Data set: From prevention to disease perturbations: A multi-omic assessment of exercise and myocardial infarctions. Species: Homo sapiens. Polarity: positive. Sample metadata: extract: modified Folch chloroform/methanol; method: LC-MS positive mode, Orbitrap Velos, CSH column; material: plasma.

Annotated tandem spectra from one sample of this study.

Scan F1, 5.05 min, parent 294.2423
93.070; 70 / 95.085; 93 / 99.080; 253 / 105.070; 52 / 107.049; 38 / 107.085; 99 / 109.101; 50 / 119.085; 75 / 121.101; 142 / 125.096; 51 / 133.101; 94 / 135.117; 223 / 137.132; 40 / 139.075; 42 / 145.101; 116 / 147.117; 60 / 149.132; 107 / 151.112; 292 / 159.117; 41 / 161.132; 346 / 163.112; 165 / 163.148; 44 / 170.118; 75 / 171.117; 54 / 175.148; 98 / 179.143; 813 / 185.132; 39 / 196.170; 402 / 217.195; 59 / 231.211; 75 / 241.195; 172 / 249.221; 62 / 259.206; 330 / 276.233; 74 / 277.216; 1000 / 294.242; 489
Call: The ion is C18H32NO2+. Estimated probability 0.99.
Peaks: 93.070 = C7H9+ | 95.085 = C7H11+ | 99.080 = C6H11O+ | 105.070 = C8H9+ | 107.085 = C8H11+ | 109.101 = C8H13+ | 119.085 = C9H11+ | 121.101 = C9H13+ | 125.096 = C8H13O+ | 133.101 = C10H13+ | 135.117 = C10H15+ | 137.132 = C10H17+ | 139.075 = C8H11O2+ | 145.101 = C11H13+ | 147.117 = C11H15+ | 149.132 = C11H17+ | 151.112 = C10H15O+ | 159.117 = C12H15+ | 161.132 = C12H17+ | 163.112 = C11H15O+ | 163.148 = C12H19+ | 170.118 = C9H16NO2+ | 175.148 = C13H19+ | 179.143 = C12H19O+ | 196.170 = C12H22NO+ | 217.195 = C16H25+ | 231.211 = C17H27+ | 241.195 = C18H25+ | 249.221 = C17H29O+ | 259.206 = C18H27O+ | 276.233 = C18H30NO+ | 277.216 = C18H29O2+ | 294.242 = precursor

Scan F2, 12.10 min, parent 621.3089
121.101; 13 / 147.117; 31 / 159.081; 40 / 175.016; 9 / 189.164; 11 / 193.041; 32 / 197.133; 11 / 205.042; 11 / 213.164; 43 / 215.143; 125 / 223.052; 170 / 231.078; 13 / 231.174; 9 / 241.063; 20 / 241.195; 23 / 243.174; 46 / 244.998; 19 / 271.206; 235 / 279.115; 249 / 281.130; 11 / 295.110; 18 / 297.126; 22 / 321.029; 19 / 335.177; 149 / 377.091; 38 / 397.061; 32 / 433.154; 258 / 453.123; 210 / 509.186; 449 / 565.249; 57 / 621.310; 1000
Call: C33H51O7P2+; most likely C33H50O7P2 as [M+H]+. No structure assigned. Likely class: Benzene and substituted derivatives. Estimated probability 0.96.
Peaks: 147.117 = C11H15+ | 159.081 = C11H11O+ | 213.164 = C16H21+ | 215.143 = C15H19O+ | 223.052 = C11H12O3P+ | 241.063 = C11H14O4P+ | 241.195 = C18H25+ | 243.174 = C17H23O+ | 244.998 = C5H11O7P2+ | 271.206 = C19H27O+ | 279.115 = C15H20O3P+ | 295.110 = C15H20O4P+ | 297.126 = C15H22O4P+ | 321.029 = C11H15O7P2+ | 335.177 = C19H28O3P+ | 377.091 = C15H23O7P2+ | 397.061 = C17H19O7P2+ | 433.154 = C19H31O7P2+ | 453.123 = C21H27O7P2+ | 509.186 = C25H35O7P2+ | 565.249 = C29H43O7P2+ | 621.310 = precursor
Structure candidates for C33H50O7P2 [M+H]+, most likely first: CC(C)(C)c1ccc(OP2OCC3(CO2)COP(=O)(Oc2ccc(C(C)(C)C)cc2C(C)(C)C)OC3)c(C(C)(C)C)c1 30% | CC(C)(C)c1ccc(OP2(=O)OCC3(CO2)COP(=O)(c2ccc(C(C)(C)C)cc2C(C)(C)C)OC3)c(C(C)(C)C)c1 (in silico) 4% | something else 66%

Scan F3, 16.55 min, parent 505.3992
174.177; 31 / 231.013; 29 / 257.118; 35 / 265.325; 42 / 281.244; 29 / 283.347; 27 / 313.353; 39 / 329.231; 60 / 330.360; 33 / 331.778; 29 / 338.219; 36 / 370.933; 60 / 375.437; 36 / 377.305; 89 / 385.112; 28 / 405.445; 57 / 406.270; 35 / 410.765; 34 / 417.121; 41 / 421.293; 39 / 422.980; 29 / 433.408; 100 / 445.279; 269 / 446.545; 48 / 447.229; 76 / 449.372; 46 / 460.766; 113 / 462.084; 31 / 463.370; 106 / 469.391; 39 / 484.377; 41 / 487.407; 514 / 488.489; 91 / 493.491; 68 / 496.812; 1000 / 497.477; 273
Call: No confident match or formula.

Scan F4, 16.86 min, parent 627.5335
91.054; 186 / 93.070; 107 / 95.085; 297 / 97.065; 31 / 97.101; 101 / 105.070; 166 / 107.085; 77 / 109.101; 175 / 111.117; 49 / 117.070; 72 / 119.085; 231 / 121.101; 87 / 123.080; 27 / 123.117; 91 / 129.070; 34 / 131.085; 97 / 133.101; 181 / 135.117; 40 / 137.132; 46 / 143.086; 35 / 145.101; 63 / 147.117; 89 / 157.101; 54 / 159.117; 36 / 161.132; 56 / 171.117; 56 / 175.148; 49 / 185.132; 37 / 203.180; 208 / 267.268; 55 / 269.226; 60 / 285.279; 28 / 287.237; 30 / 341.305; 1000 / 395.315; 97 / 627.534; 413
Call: The ion is C41H71O4+. Likely class: Glycerolipids. Estimated probability 0.96.
Peaks: 91.054 = C7H7+ | 93.070 = C7H9+ | 95.085 = C7H11+ | 97.101 = C7H13+ | 105.070 = C8H9+ | 107.085 = C8H11+ | 109.101 = C8H13+ | 111.117 = C8H15+ | 117.070 = C9H9+ | 119.085 = C9H11+ | 121.101 = C9H13+ | 123.117 = C9H15+ | 131.085 = C10H11+ | 133.101 = C10H13+ | 135.117 = C10H15+ | 137.132 = C10H17+ | 145.101 = C11H13+ | 147.117 = C11H15+ | 157.101 = C12H13+ | 161.132 = C12H17+ | 171.117 = C13H15+ | 175.148 = C13H19+ | 203.180 = C15H23+ | 267.268 = C18H35O+ | 269.226 = C20H29+ | 341.305 = C21H41O3+ | 395.315 = C24H43O4+ | 627.534 = precursor

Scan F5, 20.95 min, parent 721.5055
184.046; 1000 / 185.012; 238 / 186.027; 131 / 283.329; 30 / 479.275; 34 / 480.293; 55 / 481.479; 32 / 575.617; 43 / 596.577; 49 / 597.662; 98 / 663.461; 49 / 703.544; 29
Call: Unassigned.

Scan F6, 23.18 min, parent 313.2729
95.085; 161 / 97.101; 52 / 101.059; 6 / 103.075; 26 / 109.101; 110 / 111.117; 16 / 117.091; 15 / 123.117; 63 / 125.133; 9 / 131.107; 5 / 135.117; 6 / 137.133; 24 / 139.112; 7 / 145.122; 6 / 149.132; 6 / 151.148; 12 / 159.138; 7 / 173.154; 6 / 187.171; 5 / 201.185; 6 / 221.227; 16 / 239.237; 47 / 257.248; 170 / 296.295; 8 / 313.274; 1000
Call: The ion is C19H37O3+. Likely class: Glycerolipids. Estimated probability 1.00.
Peaks: 95.085 = C7H11+ | 97.101 = C7H13+ | 103.075 = C5H11O2+ | 109.101 = C8H13+ | 111.117 = C8H15+ | 117.091 = C6H13O2+ | 123.117 = C9H15+ | 125.133 = C9H17+ | 137.133 = C10H17+ | 139.112 = C9H15O+ | 151.148 = C11H19+ | 159.138 = C9H19O2+ | 221.227 = C16H29+ | 239.237 = C16H31O+ | 257.248 = C16H33O2+ | 313.274 = precursor

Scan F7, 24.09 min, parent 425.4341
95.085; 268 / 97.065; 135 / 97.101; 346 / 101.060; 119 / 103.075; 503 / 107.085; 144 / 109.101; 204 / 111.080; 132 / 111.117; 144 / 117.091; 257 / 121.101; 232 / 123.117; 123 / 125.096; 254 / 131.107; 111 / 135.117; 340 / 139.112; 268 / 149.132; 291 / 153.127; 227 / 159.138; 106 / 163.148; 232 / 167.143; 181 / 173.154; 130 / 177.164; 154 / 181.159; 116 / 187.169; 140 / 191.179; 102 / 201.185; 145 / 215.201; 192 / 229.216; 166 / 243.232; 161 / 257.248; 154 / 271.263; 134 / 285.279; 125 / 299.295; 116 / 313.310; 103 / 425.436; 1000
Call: The ion is C28H57O2+. Estimated probability 0.98.
Peaks: 95.085 = C7H11+ | 97.065 = C6H9O+ | 97.101 = C7H13+ | 101.060 = C5H9O2+ | 103.075 = C5H11O2+ | 107.085 = C8H11+ | 109.101 = C8H13+ | 111.080 = C7H11O+ | 111.117 = C8H15+ | 117.091 = C6H13O2+ | 121.101 = C9H13+ | 123.117 = C9H15+ | 125.096 = C8H13O+ | 131.107 = C7H15O2+ | 135.117 = C10H15+ | 139.112 = C9H15O+ | 149.132 = C11H17+ | 153.127 = C10H17O+ | 159.138 = C9H19O2+ | 163.148 = C12H19+ | 167.143 = C11H19O+ | 173.154 = C10H21O2+ | 177.164 = C13H21+ | 181.159 = C12H21O+ | 187.169 = C11H23O2+ | 191.179 = C14H23+ | 201.185 = C12H25O2+ | 215.201 = C13H27O2+ | 229.216 = C14H29O2+ | 243.232 = C15H31O2+ | 257.248 = C16H33O2+ | 271.263 = C17H35O2+ | 285.279 = C18H37O2+ | 299.295 = C19H39O2+ | 313.310 = C20H41O2+ | 425.436 = precursor

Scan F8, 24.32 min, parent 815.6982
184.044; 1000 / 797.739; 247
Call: The ion is C47H96N2O6P+. Estimated probability 0.93.

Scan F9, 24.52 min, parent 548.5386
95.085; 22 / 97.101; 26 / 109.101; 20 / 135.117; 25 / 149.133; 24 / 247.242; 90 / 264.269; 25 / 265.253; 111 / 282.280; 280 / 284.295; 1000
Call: The ion is C36H70NO2+. Likely class: Fatty Acyls. Estimated probability 1.00.
Peaks: 247.242 = C18H31+ | 265.253 = C18H33O+ | 282.280 = C18H36NO+ | 284.295 = C18H38NO+

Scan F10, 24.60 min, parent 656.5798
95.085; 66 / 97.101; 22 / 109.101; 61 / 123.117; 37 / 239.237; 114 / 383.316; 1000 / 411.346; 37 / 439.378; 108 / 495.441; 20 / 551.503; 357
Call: C39H78NO6+; most likely C39H74O6 as [M+NH4]+. No structure assigned. Likely class: Glycerolipids. Estimated probability 0.99.
Peaks: 95.085 = C7H11+ | 109.101 = C8H13+ | 239.237 = C16H31O+ | 383.316 = C23H43O4+ | 439.378 = C27H51O4+ | 551.503 = C35H67O4+

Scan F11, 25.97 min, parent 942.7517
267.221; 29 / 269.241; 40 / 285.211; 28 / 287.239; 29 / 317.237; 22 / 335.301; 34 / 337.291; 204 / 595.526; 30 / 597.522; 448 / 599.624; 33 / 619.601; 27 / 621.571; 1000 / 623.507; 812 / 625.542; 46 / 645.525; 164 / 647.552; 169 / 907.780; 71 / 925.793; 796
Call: The ion is C61H100NO6+. Estimated probability 0.92.
Peaks: 597.522 = C40H69O3+ | 623.507 = C44H65NO+• | 645.525 = C44H69O3+

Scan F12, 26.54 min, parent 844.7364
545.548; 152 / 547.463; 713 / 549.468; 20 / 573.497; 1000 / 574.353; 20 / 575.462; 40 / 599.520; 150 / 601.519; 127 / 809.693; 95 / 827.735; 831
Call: The ion is C53H98NO6+. Likely class: Glycerolipids. Estimated probability 1.00.
Peaks: 601.519 = C39H69O4+ | 827.735 = C53H97NO5+•

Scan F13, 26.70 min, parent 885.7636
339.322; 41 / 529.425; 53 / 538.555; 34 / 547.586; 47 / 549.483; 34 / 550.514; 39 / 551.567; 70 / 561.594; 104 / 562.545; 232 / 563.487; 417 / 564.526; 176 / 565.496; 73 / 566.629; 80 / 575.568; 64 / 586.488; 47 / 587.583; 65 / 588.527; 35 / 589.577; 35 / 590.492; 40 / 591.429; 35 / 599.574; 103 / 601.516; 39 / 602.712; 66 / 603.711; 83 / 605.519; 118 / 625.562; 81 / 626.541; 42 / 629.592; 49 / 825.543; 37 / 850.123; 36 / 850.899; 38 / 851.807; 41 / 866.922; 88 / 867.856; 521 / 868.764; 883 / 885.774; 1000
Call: The ion is C55H101N2O6+. Another ion of the same compound would help confirm this. Estimated probability 0.90.
Peaks: 529.425 = C34H57O4+ | 564.526 = C40H68O+• | 565.496 = C39H65O2+ | 601.516 = C34H69N2O6+ | 868.764 = C55H100N2O5+• | 885.774 = precursor

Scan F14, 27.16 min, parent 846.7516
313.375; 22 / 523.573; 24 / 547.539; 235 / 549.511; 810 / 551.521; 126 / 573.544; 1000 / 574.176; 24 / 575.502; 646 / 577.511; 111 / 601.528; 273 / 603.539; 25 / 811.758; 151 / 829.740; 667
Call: The ion is C53H100NO6+. Likely class: Glycerolipids. Estimated probability 1.00.
Peaks: 573.544 = C35H73O5+ | 575.502 = C37H67O4+

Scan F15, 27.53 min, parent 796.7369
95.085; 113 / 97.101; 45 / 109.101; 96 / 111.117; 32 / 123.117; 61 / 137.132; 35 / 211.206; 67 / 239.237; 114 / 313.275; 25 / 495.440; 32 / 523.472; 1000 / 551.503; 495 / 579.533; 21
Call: Lipid: TG 46:0 (C49H94O6, [M+NH4]+). Only the total of carbons and double bonds is known.
Peaks: 95.085 = C7H11+ | 97.101 = C7H13+ | 109.101 = C8H13+ | 123.117 = C9H15+ | 211.206 = C14H27O+ | 239.237 = C16H31O+ | 523.472 = C33H63O4+ | 551.503 = C35H67O4+

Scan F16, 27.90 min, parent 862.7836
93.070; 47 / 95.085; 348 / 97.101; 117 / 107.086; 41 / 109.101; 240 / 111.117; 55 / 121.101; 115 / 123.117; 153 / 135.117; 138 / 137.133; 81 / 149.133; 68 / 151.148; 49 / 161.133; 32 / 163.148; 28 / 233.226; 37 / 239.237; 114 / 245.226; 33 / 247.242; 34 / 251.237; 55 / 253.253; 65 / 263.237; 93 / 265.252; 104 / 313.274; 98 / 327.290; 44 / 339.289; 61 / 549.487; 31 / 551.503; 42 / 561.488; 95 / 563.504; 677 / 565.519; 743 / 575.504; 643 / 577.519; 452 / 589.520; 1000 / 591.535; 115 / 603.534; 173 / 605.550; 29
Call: [M+NH4]+ of TG 51:2, C54H100O6 (rule-based lipid annotation).
Peaks: 93.070 = C7H9+ | 95.085 = C7H11+ | 97.101 = C7H13+ | 107.086 = C8H11+ | 109.101 = C8H13+ | 111.117 = C8H15+ | 121.101 = C9H13+ | 123.117 = C9H15+ | 135.117 = C10H15+ | 137.133 = C10H17+ | 149.133 = C11H17+ | 151.148 = C11H19+ | 239.237 = C16H31O+ | 251.237 = C17H31O+ | 253.253 = C17H33O+ | 263.237 = C18H31O+ | 265.252 = C18H33O+ | 313.274 = C19H37O3+ | 327.290 = C20H39O3+ | 339.289 = C21H39O3+ | 551.503 = C35H67O4+ | 561.488 = C36H65O4+ | 563.504 = C36H67O4+ | 565.519 = C36H69O4+ | 575.504 = C37H67O4+ | 577.519 = C37H69O4+ | 589.520 = C38H69O4+ | 591.535 = C38H71O4+ | 603.534 = C39H71O4+

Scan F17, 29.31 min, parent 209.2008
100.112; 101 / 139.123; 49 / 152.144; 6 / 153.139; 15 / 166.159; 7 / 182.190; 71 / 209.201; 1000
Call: C13H25N2+; most likely C13H24N2 as [M+H]+. No structure assigned. Estimated probability 0.82.
Peaks: 100.112 = C6H14N+ | 139.123 = C8H15N2+ | 152.144 = C10H18N+ | 153.139 = C9H17N2+ | 166.159 = C11H20N+ | 182.190 = C12H24N+ | 209.201 = precursor
